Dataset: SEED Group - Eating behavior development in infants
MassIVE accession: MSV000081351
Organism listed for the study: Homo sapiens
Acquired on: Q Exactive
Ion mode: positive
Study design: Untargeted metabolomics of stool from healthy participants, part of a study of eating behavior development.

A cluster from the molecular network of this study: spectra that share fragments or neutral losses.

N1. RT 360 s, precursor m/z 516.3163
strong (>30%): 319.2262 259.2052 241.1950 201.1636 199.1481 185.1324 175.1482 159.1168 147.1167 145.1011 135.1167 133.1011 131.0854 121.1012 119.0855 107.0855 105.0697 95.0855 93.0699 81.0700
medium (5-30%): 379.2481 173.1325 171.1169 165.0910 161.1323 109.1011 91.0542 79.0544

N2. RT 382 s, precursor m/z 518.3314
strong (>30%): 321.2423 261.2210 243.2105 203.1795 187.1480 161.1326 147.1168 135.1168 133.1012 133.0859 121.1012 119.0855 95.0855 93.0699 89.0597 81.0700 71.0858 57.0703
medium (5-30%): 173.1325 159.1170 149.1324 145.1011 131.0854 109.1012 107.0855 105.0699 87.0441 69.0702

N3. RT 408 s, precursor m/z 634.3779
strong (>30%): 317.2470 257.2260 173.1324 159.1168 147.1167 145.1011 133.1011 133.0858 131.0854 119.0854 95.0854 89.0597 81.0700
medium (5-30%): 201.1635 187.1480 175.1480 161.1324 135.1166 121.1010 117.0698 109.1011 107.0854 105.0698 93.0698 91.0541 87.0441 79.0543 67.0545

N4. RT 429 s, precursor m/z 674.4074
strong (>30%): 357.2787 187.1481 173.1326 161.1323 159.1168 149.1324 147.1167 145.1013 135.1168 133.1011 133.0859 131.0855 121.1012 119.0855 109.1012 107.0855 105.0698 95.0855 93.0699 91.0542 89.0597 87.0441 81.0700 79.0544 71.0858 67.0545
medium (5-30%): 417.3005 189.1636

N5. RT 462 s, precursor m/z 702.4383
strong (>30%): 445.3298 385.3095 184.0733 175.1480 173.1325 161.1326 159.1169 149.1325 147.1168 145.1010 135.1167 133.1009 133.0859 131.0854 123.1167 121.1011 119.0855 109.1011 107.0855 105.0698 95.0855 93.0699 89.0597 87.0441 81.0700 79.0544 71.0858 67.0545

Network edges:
N5 vs N4: delta m/z 28.0309, +C2H4
N5 vs N3: delta m/z 68.0604, +C5H8
N5 vs N2: delta m/z 184.1069, +C10H16O3
N2 vs N1: delta m/z 2.0151, +H2

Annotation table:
N5: [M+NH4]+ of C36H60O12; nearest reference CC(CC(O)C(O)C(C)(C)O)C1CCC2(C)C3CCC4C(C)(C(=O)OC5OC(CO)C(O)C(O)C5O)C(O)CC(O)C45CC35CCC12C, or a close isomer.
N4: Propagated from N5 (-C2H4): C34H56O12 as [M+NH4]+.
N3: analog of N5 with -C5H8: C31H52O12 as [M+NH4]+ (level 3).
N2: Ion C26H48NO9+, likely [M+NH4]+ of C26H44O9; structure open.
N1: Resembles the [M+NH4]+ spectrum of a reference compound (C=C1C(OC2OC(CO)C(O)C(O)C2O)CC2C(C)(C)C(O)CCC2(C)C1CCC(C)=CCO, m/z 502.3374); the precursor differs by +O -H2. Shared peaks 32, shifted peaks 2. Likely C26H42O9, observed as [M+NH4]+. The link is tentative.
